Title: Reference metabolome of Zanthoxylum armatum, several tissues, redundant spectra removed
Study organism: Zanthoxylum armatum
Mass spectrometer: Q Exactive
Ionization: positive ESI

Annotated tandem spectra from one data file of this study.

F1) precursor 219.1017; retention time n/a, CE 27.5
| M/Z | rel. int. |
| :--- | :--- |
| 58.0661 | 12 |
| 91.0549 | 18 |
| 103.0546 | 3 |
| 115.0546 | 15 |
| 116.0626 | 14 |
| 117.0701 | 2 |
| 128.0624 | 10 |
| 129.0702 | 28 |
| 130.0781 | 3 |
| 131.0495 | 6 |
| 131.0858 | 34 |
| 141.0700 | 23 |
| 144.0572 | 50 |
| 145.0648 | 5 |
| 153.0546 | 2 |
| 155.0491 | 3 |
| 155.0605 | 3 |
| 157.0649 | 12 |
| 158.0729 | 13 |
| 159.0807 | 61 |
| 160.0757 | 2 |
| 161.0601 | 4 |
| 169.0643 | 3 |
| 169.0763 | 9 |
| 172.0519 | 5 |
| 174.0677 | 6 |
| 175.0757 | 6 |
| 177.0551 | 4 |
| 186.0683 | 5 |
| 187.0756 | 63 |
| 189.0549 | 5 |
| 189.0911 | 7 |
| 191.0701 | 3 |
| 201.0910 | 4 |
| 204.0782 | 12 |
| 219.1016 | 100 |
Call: The ion is C13H15O3+.
Fragment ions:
  m/z 91.0549 C7H7+
  m/z 103.0546 C8H7+
  m/z 115.0546 C9H7+
  m/z 116.0626 C9H8+•
  m/z 128.0624 C10H8+•
  m/z 129.0702 C10H9+ (C3H6O3 lost)
  m/z 131.0495 C9H7O+ (C4H8O2 lost)
  m/z 131.0858 C10H11+ (C3H4O3 lost)
  m/z 141.0700 C11H9+ (C2H6O3 lost)
  m/z 144.0572 C10H8O+•
  m/z 145.0648 C10H9O+ (C3H6O2 lost)
  m/z 155.0491 C11H7O+ (C2H8O2 lost)
  m/z 157.0649 C11H9O+ (C2H6O2 lost)
  m/z 158.0729 C11H10O+•
  m/z 159.0807 C11H11O+ (C2H4O2 lost)
  m/z 161.0601 C10H9O2+ (C3H6O lost)
  m/z 169.0643 C12H9O+ (CH6O2 lost)
  m/z 175.0757 C11H11O2+ (C2H4O lost)
  m/z 177.0551 C10H9O3+ (C3H6 lost)
  m/z 187.0756 C12H11O2+ (CH4O lost)
  m/z 189.0549 C11H9O3+ (C2H6 lost)
  m/z 189.0911 C12H13O2+ (CH2O lost)
  m/z 191.0701 C11H11O3+ (C2H4 lost)
  m/z 201.0910 C13H13O2+ (H2O lost)
  m/z 204.0782 C12H12O3+•
  m/z 219.1016 precursor

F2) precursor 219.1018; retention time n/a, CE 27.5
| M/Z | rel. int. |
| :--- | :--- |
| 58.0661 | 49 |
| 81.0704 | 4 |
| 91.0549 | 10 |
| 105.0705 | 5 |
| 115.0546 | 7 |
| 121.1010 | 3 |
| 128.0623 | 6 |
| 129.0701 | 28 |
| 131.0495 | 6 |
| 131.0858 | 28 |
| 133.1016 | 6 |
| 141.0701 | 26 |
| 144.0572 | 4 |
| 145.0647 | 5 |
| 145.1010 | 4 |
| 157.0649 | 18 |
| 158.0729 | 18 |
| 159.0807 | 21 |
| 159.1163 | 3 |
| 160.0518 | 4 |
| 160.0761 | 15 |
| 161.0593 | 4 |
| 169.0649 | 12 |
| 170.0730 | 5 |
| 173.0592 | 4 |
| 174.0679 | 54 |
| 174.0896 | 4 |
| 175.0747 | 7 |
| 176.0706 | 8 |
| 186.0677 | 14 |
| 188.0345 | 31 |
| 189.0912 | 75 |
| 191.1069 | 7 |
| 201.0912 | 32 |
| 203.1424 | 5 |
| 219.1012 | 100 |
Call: The ion is C13H15O3+.
Fragment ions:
  m/z 81.0704 C6H9+
  m/z 91.0549 C7H7+
  m/z 105.0705 C8H9+
  m/z 115.0546 C9H7+
  m/z 121.1010 C9H13+ (C4H2O3 lost)
  m/z 129.0701 C10H9+ (C3H6O3 lost)
  m/z 131.0495 C9H7O+ (C4H8O2 lost)
  m/z 131.0858 C10H11+ (C3H4O3 lost)
  m/z 133.1016 C10H13+ (C3H2O3 lost)
  m/z 141.0701 C11H9+ (C2H6O3 lost)
  m/z 145.0647 C10H9O+ (C3H6O2 lost)
  m/z 145.1010 C11H13+ (C2H2O3 lost)
  m/z 157.0649 C11H9O+ (C2H6O2 lost)
  m/z 158.0729 C11H10O+•
  m/z 159.0807 C11H11O+ (C2H4O2 lost)
  m/z 161.0593 C10H9O2+ (C3H6O lost)
  m/z 169.0649 C12H9O+ (CH6O2 lost)
  m/z 173.0592 C11H9O2+ (C2H6O lost)
  m/z 174.0679 C11H10O2+•
  m/z 186.0677 C12H10O2+•
  m/z 189.0912 C12H13O2+ (CH2O lost)
  m/z 191.1069 C12H15O2+ (CO lost)
  m/z 201.0912 C13H13O2+ (H2O lost)
  m/z 219.1012 precursor

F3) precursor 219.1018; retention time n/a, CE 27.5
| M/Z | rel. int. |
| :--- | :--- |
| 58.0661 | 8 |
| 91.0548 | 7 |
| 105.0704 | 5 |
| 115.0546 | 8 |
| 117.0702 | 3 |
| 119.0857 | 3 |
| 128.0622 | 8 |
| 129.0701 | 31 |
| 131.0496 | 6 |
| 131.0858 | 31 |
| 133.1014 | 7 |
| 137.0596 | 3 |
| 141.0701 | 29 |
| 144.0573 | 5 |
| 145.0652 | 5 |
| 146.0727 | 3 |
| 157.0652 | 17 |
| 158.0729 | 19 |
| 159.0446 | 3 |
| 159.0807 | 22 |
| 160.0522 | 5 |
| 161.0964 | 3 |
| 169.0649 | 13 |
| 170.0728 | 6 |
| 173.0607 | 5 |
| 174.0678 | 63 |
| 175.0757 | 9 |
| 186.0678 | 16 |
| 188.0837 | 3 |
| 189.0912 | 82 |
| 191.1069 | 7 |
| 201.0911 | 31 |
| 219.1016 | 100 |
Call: The ion is C13H15O3+.
Fragment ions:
  m/z 91.0548 C7H7+
  m/z 105.0704 C8H9+
  m/z 115.0546 C9H7+
  m/z 129.0701 C10H9+ (C3H6O3 lost)
  m/z 131.0496 C9H7O+ (C4H8O2 lost)
  m/z 131.0858 C10H11+ (C3H4O3 lost)
  m/z 133.1014 C10H13+ (C3H2O3 lost)
  m/z 141.0701 C11H9+ (C2H6O3 lost)
  m/z 145.0652 C10H9O+ (C3H6O2 lost)
  m/z 157.0652 C11H9O+ (C2H6O2 lost)
  m/z 158.0729 C11H10O+•
  m/z 159.0807 C11H11O+ (C2H4O2 lost)
  m/z 169.0649 C12H9O+ (CH6O2 lost)
  m/z 173.0607 C11H9O2+ (C2H6O lost)
  m/z 174.0678 C11H10O2+•
  m/z 175.0757 C11H11O2+ (C2H4O lost)
  m/z 186.0678 C12H10O2+•
  m/z 189.0912 C12H13O2+ (CH2O lost)
  m/z 191.1069 C12H15O2+ (CO lost)
  m/z 201.0911 C13H13O2+ (H2O lost)
  m/z 219.1016 precursor

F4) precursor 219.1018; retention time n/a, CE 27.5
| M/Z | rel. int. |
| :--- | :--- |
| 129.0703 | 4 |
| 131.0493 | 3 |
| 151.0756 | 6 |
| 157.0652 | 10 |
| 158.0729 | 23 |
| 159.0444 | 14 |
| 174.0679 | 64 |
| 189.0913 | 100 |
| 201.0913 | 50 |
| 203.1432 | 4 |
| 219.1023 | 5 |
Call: Ion C13H15O3+, likely [M+H]+ of C13H14O3; structure open.
Fragment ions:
  m/z 129.0703 C10H9+ (C3H6O3 lost)
  m/z 151.0756 C9H11O2+ (C4H4O lost)
  m/z 157.0652 C11H9O+ (C2H6O2 lost)
  m/z 158.0729 C11H10O+•
  m/z 159.0444 C10H7O2+ (C3H8O lost)
  m/z 174.0679 C11H10O2+•
  m/z 189.0913 C12H13O2+ (CH2O lost)
  m/z 201.0913 C13H13O2+ (H2O lost)
  m/z 219.1023 precursor

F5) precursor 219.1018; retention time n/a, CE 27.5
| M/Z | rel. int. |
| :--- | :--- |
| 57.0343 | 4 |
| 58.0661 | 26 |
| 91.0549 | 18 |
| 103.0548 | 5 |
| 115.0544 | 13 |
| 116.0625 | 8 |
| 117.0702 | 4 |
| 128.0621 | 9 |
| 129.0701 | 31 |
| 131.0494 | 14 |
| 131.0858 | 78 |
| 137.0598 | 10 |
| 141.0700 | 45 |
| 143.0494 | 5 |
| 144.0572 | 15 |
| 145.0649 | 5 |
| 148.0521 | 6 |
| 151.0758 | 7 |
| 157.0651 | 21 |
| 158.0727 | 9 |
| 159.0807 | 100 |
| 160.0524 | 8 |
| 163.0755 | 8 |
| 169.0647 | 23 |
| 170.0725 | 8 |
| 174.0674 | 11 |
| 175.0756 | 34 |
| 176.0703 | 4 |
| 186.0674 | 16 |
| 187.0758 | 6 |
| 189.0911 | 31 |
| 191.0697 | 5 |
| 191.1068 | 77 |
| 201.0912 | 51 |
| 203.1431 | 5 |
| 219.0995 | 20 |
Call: The ion is C13H15O3+.
Fragment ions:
  m/z 57.0343 C3H5O+
  m/z 91.0549 C7H7+
  m/z 103.0548 C8H7+
  m/z 115.0544 C9H7+
  m/z 129.0701 C10H9+ (C3H6O3 lost)
  m/z 131.0494 C9H7O+ (C4H8O2 lost)
  m/z 131.0858 C10H11+ (C3H4O3 lost)
  m/z 137.0598 C8H9O2+ (C5H6O lost)
  m/z 141.0700 C11H9+ (C2H6O3 lost)
  m/z 143.0494 C10H7O+ (C3H8O2 lost)
  m/z 144.0572 C10H8O+•
  m/z 145.0649 C10H9O+ (C3H6O2 lost)
  m/z 151.0758 C9H11O2+ (C4H4O lost)
  m/z 157.0651 C11H9O+ (C2H6O2 lost)
  m/z 159.0807 C11H11O+ (C2H4O2 lost)
  m/z 163.0755 C10H11O2+ (C3H4O lost)
  m/z 169.0647 C12H9O+ (CH6O2 lost)
  m/z 174.0674 C11H10O2+•
  m/z 175.0756 C11H11O2+ (C2H4O lost)
  m/z 186.0674 C12H10O2+•
  m/z 187.0758 C12H11O2+ (CH4O lost)
  m/z 189.0911 C12H13O2+ (CH2O lost)
  m/z 191.1068 C12H15O2+ (CO lost)
  m/z 201.0912 C13H13O2+ (H2O lost)

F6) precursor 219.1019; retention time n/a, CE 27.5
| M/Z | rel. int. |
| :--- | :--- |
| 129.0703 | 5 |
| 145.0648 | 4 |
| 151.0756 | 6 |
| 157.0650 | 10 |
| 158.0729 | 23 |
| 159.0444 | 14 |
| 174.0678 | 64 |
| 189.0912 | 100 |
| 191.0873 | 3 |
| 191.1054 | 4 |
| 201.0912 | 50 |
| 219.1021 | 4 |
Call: Ion C13H15O3+, likely [M+H]+ of C13H14O3; structure open.
Fragment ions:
  m/z 129.0703 C10H9+ (C3H6O3 lost)
  m/z 151.0756 C9H11O2+ (C4H4O lost)
  m/z 157.0650 C11H9O+ (C2H6O2 lost)
  m/z 158.0729 C11H10O+•
  m/z 159.0444 C10H7O2+ (C3H8O lost)
  m/z 174.0678 C11H10O2+•
  m/z 189.0912 C12H13O2+ (CH2O lost)
  m/z 201.0912 C13H13O2+ (H2O lost)
  m/z 219.1021 precursor

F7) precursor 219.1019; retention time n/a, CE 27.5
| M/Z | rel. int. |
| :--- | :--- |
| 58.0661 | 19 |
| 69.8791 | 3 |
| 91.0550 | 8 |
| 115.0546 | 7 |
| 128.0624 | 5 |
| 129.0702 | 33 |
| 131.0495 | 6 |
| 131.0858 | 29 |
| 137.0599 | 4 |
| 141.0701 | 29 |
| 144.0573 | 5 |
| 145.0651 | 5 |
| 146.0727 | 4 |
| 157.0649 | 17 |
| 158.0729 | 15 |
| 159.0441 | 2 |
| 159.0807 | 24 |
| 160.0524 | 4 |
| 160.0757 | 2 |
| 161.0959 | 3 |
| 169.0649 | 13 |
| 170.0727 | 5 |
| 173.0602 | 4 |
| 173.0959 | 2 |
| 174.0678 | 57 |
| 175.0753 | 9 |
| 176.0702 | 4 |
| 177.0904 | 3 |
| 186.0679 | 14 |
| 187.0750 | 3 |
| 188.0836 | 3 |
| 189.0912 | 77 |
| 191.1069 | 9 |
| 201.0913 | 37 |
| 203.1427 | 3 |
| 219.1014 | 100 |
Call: The ion is C13H15O3+.
Fragment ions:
  m/z 91.0550 C7H7+
  m/z 115.0546 C9H7+
  m/z 129.0702 C10H9+ (C3H6O3 lost)
  m/z 131.0495 C9H7O+ (C4H8O2 lost)
  m/z 131.0858 C10H11+ (C3H4O3 lost)
  m/z 137.0599 C8H9O2+ (C5H6O lost)
  m/z 141.0701 C11H9+ (C2H6O3 lost)
  m/z 145.0651 C10H9O+ (C3H6O2 lost)
  m/z 157.0649 C11H9O+ (C2H6O2 lost)
  m/z 158.0729 C11H10O+•
  m/z 159.0807 C11H11O+ (C2H4O2 lost)
  m/z 169.0649 C12H9O+ (CH6O2 lost)
  m/z 173.0602 C11H9O2+ (C2H6O lost)
  m/z 174.0678 C11H10O2+•
  m/z 175.0753 C11H11O2+ (C2H4O lost)
  m/z 186.0679 C12H10O2+•
  m/z 189.0912 C12H13O2+ (CH2O lost)
  m/z 191.1069 C12H15O2+ (CO lost)
  m/z 201.0913 C13H13O2+ (H2O lost)
  m/z 219.1014 precursor

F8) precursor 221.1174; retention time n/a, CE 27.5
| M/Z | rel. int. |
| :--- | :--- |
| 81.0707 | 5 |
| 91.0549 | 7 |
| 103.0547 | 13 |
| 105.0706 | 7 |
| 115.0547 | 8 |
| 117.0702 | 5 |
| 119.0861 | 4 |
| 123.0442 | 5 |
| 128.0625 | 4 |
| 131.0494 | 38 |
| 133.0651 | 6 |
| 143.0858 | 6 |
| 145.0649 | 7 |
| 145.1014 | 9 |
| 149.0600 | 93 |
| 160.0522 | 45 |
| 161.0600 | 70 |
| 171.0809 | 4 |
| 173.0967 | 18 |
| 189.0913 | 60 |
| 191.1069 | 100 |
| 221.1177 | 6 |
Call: The ion is C13H17O3+.
Fragment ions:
  m/z 81.0707 C6H9+
  m/z 91.0549 C7H7+
  m/z 103.0547 C8H7+
  m/z 105.0706 C8H9+
  m/z 115.0547 C9H7+
  m/z 117.0702 C9H9+
  m/z 123.0442 C7H7O2+ (C6H10O lost)
  m/z 131.0494 C9H7O+ (C4H10O2 lost)
  m/z 133.0651 C9H9O+ (C4H8O2 lost)
  m/z 143.0858 C11H11+ (C2H6O3 lost)
  m/z 145.0649 C10H9O+ (C3H8O2 lost)
  m/z 145.1014 C11H13+ (C2H4O3 lost)
  m/z 149.0600 C9H9O2+ (C4H8O lost)
  m/z 160.0522 C10H8O2+•
  m/z 161.0600 C10H9O2+ (C3H8O lost)
  m/z 173.0967 C12H13O+ (CH4O2 lost)
  m/z 189.0913 C12H13O2+ (CH4O lost)
  m/z 191.1069 C12H15O2+ (CH2O lost)
  m/z 221.1177 precursor

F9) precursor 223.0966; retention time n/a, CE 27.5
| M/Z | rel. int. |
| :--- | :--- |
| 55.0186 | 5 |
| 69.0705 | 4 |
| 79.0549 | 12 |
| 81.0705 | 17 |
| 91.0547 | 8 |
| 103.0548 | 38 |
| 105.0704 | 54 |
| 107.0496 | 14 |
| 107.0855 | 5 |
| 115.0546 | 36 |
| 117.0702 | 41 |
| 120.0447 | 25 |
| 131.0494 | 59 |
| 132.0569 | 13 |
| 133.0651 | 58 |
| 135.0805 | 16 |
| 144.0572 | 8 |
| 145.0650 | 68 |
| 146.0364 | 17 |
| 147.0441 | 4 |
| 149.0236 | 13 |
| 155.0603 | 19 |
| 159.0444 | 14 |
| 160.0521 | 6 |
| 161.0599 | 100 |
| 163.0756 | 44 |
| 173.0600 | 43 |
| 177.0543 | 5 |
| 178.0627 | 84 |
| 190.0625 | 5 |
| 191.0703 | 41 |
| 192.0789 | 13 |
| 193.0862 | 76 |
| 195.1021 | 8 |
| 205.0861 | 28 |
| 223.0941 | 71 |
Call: Not annotated.

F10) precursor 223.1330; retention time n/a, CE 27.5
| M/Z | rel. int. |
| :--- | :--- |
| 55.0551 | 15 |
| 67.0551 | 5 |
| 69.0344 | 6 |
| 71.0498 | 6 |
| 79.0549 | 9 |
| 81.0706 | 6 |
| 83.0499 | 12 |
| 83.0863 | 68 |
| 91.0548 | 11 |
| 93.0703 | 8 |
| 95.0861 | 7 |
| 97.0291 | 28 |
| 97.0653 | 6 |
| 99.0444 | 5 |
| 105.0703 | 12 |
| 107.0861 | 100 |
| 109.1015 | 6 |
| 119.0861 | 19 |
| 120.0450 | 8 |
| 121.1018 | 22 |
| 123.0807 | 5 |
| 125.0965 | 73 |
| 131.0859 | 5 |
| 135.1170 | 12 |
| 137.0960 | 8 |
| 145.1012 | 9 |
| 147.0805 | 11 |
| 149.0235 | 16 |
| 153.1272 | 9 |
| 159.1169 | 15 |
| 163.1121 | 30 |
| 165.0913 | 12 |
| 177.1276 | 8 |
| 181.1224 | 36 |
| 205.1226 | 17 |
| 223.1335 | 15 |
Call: The ion is C13H19O3+.
Fragment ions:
  m/z 55.0551 C4H7+
  m/z 67.0551 C5H7+
  m/z 69.0344 C4H5O+
  m/z 71.0498 C4H7O+
  m/z 79.0549 C6H7+
  m/z 81.0706 C6H9+
  m/z 83.0499 C5H7O+
  m/z 83.0863 C6H11+
  m/z 91.0548 C7H7+
  m/z 93.0703 C7H9+
  m/z 95.0861 C7H11+
  m/z 97.0291 C5H5O2+
  m/z 97.0653 C6H9O+
  m/z 99.0444 C5H7O2+
  m/z 105.0703 C8H9+
  m/z 107.0861 C8H11+
  m/z 109.1015 C8H13+
  m/z 119.0861 C9H11+
  m/z 121.1018 C9H13+
  m/z 123.0807 C8H11O+
  m/z 125.0965 C8H13O+ (C5H6O2 lost)
  m/z 131.0859 C10H11+ (C3H8O3 lost)
  m/z 135.1170 C10H15+ (C3H4O3 lost)
  m/z 137.0960 C9H13O+ (C4H6O2 lost)
  m/z 145.1012 C11H13+ (C2H6O3 lost)
  m/z 147.0805 C10H11O+ (C3H8O2 lost)
  m/z 153.1272 C10H17O+ (C3H2O2 lost)
  m/z 159.1169 C12H15+ (CH2O2 + H2O lost)
  m/z 163.1121 C11H15O+ (C2H4O2 lost)
  m/z 165.0913 C10H13O2+ (C3H6O lost)
  m/z 177.1276 C12H17O+ (CH2O2 lost)
  m/z 181.1224 C11H17O2+ (C2H2O lost)
  m/z 205.1226 C13H17O2+ (H2O lost)
  m/z 223.1335 precursor

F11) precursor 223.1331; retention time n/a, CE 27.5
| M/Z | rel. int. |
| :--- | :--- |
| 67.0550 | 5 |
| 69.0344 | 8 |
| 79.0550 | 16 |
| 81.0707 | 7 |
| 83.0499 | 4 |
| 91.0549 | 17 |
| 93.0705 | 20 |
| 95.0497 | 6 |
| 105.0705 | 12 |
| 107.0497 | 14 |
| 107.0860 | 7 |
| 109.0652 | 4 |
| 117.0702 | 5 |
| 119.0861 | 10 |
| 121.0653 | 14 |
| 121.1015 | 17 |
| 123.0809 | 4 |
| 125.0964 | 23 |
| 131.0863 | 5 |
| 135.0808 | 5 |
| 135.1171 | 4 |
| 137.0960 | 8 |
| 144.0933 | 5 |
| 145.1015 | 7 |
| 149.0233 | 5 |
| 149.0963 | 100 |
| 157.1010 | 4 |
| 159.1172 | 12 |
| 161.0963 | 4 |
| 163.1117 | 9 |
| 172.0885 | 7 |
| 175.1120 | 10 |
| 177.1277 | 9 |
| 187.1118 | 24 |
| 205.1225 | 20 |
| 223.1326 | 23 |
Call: Ion C13H19O3+, likely [M+H]+ of C13H18O3; structure open.
Fragment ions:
  m/z 67.0550 C5H7+
  m/z 69.0344 C4H5O+
  m/z 79.0550 C6H7+
  m/z 81.0707 C6H9+
  m/z 83.0499 C5H7O+
  m/z 91.0549 C7H7+
  m/z 93.0705 C7H9+
  m/z 95.0497 C6H7O+
  m/z 105.0705 C8H9+
  m/z 107.0497 C7H7O+
  m/z 107.0860 C8H11+
  m/z 109.0652 C7H9O+
  m/z 117.0702 C9H9+
  m/z 119.0861 C9H11+
  m/z 121.0653 C8H9O+
  m/z 121.1015 C9H13+
  m/z 123.0809 C8H11O+
  m/z 125.0964 C8H13O+ (C5H6O2 lost)
  m/z 131.0863 C10H11+ (C3H8O3 lost)
  m/z 135.0808 C9H11O+ (C4H8O2 lost)
  m/z 135.1171 C10H15+ (C3H4O3 lost)
  m/z 137.0960 C9H13O+ (C4H6O2 lost)
  m/z 145.1015 C11H13+ (C2H6O3 lost)
  m/z 149.0963 C10H13O+ (C3H6O2 lost)
  m/z 157.1010 C12H13+ (CH6O3 lost)
  m/z 159.1172 C12H15+ (CH2O2 + H2O lost)
  m/z 161.0963 C11H13O+ (C2H6O2 lost)
  m/z 163.1117 C11H15O+ (C2H4O2 lost)
  m/z 175.1120 C12H15O+ (CH4O2 lost)
  m/z 177.1277 C12H17O+ (CH2O2 lost)
  m/z 187.1118 C13H15O+ (2 H2O lost)
  m/z 205.1225 C13H17O2+ (H2O lost)
  m/z 223.1326 precursor

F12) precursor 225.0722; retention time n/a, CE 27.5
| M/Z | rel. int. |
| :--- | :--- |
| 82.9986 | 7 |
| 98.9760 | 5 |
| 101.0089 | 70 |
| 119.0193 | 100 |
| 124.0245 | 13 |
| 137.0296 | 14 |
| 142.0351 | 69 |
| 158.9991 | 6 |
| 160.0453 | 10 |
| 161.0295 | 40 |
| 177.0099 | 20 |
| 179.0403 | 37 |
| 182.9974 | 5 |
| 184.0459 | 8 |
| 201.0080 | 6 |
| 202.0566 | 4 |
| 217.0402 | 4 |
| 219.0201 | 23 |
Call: Unknown.

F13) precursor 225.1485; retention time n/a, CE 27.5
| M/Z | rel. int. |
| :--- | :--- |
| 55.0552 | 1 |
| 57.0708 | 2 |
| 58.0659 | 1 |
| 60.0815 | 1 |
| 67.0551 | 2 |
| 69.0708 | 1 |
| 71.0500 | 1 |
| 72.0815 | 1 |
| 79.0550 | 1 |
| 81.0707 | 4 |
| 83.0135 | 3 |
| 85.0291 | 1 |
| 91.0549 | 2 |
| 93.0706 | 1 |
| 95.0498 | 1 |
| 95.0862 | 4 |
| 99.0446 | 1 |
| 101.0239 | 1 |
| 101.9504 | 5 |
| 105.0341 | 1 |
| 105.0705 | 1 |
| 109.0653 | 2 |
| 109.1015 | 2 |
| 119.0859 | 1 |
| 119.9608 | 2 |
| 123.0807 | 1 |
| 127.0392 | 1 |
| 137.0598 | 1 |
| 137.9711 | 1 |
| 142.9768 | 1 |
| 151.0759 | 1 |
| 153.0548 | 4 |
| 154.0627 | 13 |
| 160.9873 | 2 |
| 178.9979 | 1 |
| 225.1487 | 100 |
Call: Ion C13H21O3+, likely [M+H]+ of C13H20O3; structure open. Likely class: Pyrans.
Fragment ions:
  m/z 55.0552 C4H7+
  m/z 57.0708 C4H9+
  m/z 67.0551 C5H7+
  m/z 69.0708 C5H9+
  m/z 71.0500 C4H7O+
  m/z 79.0550 C6H7+
  m/z 81.0707 C6H9+
  m/z 83.0135 C4H3O2+
  m/z 91.0549 C7H7+
  m/z 93.0706 C7H9+
  m/z 95.0498 C6H7O+
  m/z 95.0862 C7H11+
  m/z 99.0446 C5H7O2+
  m/z 101.0239 C4H5O3+
  m/z 105.0341 C7H5O+
  m/z 105.0705 C8H9+
  m/z 109.0653 C7H9O+
  m/z 109.1015 C8H13+
  m/z 119.0859 C9H11+
  m/z 123.0807 C8H11O+
  m/z 127.0392 C6H7O3+ (C7H14 lost)
  m/z 137.0598 C8H9O2+ (C5H12O lost)
  m/z 151.0759 C9H11O2+ (C4H10O lost)
  m/z 153.0548 C8H9O3+ (C5H12 lost)
  m/z 154.0627 C8H10O3+•
  m/z 225.1487 precursor
Possible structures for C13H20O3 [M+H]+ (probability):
  Nipyrone A, CCC(C)CC(C)c1cc(O)c(C)c(=O)o1 (0.28)
  CCCCCC(C)c1cc(O)c(C)c(=O)o1 (in silico) (0.03)
  not listed (0.69)

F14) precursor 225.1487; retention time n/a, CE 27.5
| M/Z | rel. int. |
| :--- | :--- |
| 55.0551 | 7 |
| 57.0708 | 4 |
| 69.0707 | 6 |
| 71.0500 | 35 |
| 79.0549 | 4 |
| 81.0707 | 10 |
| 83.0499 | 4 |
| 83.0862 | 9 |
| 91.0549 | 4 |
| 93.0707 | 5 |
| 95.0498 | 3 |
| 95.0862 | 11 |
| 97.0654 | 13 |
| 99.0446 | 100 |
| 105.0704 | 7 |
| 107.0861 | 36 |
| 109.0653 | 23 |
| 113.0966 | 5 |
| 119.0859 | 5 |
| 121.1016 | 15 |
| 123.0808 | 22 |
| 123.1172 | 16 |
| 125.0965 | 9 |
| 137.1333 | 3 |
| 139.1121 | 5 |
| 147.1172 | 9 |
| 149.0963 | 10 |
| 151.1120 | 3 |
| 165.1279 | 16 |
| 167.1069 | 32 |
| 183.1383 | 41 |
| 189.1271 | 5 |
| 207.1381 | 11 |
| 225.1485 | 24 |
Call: The ion is C13H21O3+.
Fragment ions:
  m/z 55.0551 C4H7+
  m/z 69.0707 C5H9+
  m/z 71.0500 C4H7O+
  m/z 79.0549 C6H7+
  m/z 81.0707 C6H9+
  m/z 83.0499 C5H7O+
  m/z 83.0862 C6H11+
  m/z 91.0549 C7H7+
  m/z 93.0707 C7H9+
  m/z 95.0862 C7H11+
  m/z 97.0654 C6H9O+
  m/z 99.0446 C5H7O2+
  m/z 105.0704 C8H9+
  m/z 107.0861 C8H11+
  m/z 109.0653 C7H9O+
  m/z 113.0966 C7H13O+
  m/z 119.0859 C9H11+
  m/z 121.1016 C9H13+
  m/z 123.0808 C8H11O+
  m/z 123.1172 C9H15+
  m/z 125.0965 C8H13O+
  m/z 139.1121 C9H15O+ (C4H6O2 lost)
  m/z 147.1172 C11H15+ (C2H6O3 lost)
  m/z 149.0963 C10H13O+ (C3H8O2 lost)
  m/z 165.1279 C11H17O+ (C2H4O2 lost)
  m/z 167.1069 C10H15O2+ (C3H6O lost)
  m/z 183.1383 C11H19O2+ (C2H2O lost)
  m/z 189.1271 C13H17O+ (2 H2O lost)
  m/z 207.1381 C13H19O2+ (H2O lost)
  m/z 225.1485 precursor

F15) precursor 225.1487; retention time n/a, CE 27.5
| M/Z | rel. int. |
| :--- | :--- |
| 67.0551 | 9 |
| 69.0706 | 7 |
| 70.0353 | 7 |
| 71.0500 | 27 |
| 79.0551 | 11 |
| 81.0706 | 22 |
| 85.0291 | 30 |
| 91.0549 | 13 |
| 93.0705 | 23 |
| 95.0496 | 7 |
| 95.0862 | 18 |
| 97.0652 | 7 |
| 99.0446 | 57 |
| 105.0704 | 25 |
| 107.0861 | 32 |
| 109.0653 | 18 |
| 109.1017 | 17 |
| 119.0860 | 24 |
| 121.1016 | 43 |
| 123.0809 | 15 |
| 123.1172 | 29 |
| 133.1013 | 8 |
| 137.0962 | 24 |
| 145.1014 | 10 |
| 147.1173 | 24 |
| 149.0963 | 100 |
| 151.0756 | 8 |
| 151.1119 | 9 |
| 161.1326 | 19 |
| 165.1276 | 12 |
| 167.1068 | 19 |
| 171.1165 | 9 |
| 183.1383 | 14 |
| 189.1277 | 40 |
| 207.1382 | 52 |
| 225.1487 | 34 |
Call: Ion C13H21O3+, likely [M+H]+ of C13H20O3; structure open.
Fragment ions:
  m/z 67.0551 C5H7+
  m/z 69.0706 C5H9+
  m/z 71.0500 C4H7O+
  m/z 79.0551 C6H7+
  m/z 81.0706 C6H9+
  m/z 85.0291 C4H5O2+
  m/z 91.0549 C7H7+
  m/z 93.0705 C7H9+
  m/z 95.0496 C6H7O+
  m/z 95.0862 C7H11+
  m/z 97.0652 C6H9O+
  m/z 99.0446 C5H7O2+
  m/z 105.0704 C8H9+
  m/z 107.0861 C8H11+
  m/z 109.0653 C7H9O+
  m/z 109.1017 C8H13+
  m/z 119.0860 C9H11+
  m/z 121.1016 C9H13+
  m/z 123.0809 C8H11O+
  m/z 123.1172 C9H15+
  m/z 133.1013 C10H13+ (C3H8O3 lost)
  m/z 137.0962 C9H13O+ (C4H8O2 lost)
  m/z 145.1014 C11H13+ (C2H8O3 lost)
  m/z 147.1173 C11H15+ (C2H6O3 lost)
  m/z 149.0963 C10H13O+ (C3H8O2 lost)
  m/z 151.0756 C9H11O2+ (C4H10O lost)
  m/z 151.1119 C10H15O+ (C3H6O2 lost)
  m/z 161.1326 C12H17+ (CH2O2 + H2O lost)
  m/z 165.1276 C11H17O+ (C2H4O2 lost)
  m/z 167.1068 C10H15O2+ (C3H6O lost)
  m/z 171.1165 C13H15+ (3 H2O lost)
  m/z 183.1383 C11H19O2+ (C2H2O lost)
  m/z 189.1277 C13H17O+ (2 H2O lost)
  m/z 207.1382 C13H19O2+ (H2O lost)
  m/z 225.1487 precursor

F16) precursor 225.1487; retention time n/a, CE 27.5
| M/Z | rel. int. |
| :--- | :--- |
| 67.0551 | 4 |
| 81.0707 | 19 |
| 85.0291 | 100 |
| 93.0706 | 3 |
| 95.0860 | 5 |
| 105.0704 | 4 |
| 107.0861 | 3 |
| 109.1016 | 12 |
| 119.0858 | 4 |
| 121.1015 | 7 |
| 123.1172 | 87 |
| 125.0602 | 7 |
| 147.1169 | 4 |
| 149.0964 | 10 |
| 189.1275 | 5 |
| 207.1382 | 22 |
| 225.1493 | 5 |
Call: The ion is C13H21O3+.
Fragment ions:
  m/z 67.0551 C5H7+
  m/z 81.0707 C6H9+
  m/z 85.0291 C4H5O2+
  m/z 95.0860 C7H11+
  m/z 109.1016 C8H13+
  m/z 119.0858 C9H11+
  m/z 121.1015 C9H13+
  m/z 123.1172 C9H15+
  m/z 125.0602 C7H9O2+
  m/z 147.1169 C11H15+ (C2H6O3 lost)
  m/z 149.0964 C10H13O+ (C3H8O2 lost)
  m/z 189.1275 C13H17O+ (2 H2O lost)
  m/z 207.1382 C13H19O2+ (H2O lost)
  m/z 225.1493 precursor

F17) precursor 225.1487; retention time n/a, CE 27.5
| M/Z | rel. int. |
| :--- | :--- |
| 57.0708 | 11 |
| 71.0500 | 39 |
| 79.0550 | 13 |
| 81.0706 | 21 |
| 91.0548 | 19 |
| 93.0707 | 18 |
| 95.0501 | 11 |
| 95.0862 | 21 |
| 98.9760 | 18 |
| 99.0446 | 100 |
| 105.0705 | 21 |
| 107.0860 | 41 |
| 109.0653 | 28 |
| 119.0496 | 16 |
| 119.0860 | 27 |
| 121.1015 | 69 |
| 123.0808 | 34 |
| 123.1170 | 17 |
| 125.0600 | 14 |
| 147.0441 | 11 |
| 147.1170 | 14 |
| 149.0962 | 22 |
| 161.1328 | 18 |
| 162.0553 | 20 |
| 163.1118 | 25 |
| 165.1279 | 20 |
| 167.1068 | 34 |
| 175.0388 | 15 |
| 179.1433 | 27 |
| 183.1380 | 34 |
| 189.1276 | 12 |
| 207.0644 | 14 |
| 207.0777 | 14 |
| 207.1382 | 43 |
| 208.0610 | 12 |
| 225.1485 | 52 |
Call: The ion is C13H21O3+.
Fragment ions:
  m/z 57.0708 C4H9+
  m/z 71.0500 C4H7O+
  m/z 79.0550 C6H7+
  m/z 81.0706 C6H9+
  m/z 91.0548 C7H7+
  m/z 93.0707 C7H9+
  m/z 95.0501 C6H7O+
  m/z 95.0862 C7H11+
  m/z 99.0446 C5H7O2+
  m/z 105.0705 C8H9+
  m/z 107.0860 C8H11+
  m/z 109.0653 C7H9O+
  m/z 119.0496 C8H7O+
  m/z 119.0860 C9H11+
  m/z 121.1015 C9H13+
  m/z 123.0808 C8H11O+
  m/z 123.1170 C9H15+
  m/z 125.0600 C7H9O2+
  m/z 147.1170 C11H15+ (C2H6O3 lost)
  m/z 149.0962 C10H13O+ (C3H8O2 lost)
  m/z 161.1328 C12H17+ (CH2O2 + H2O lost)
  m/z 163.1118 C11H15O+ (C2H6O2 lost)
  m/z 165.1279 C11H17O+ (C2H4O2 lost)
  m/z 167.1068 C10H15O2+ (C3H6O lost)
  m/z 179.1433 C12H19O+ (CH2O2 lost)
  m/z 183.1380 C11H19O2+ (C2H2O lost)
  m/z 189.1276 C13H17O+ (2 H2O lost)
  m/z 207.1382 C13H19O2+ (H2O lost)
  m/z 225.1485 precursor

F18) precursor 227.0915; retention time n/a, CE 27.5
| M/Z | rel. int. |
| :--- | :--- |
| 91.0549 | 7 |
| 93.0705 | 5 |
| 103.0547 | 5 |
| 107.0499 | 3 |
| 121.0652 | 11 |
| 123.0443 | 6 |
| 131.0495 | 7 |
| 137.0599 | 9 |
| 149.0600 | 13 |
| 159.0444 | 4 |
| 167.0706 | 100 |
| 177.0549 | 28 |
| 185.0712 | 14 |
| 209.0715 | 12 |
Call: Unassigned.
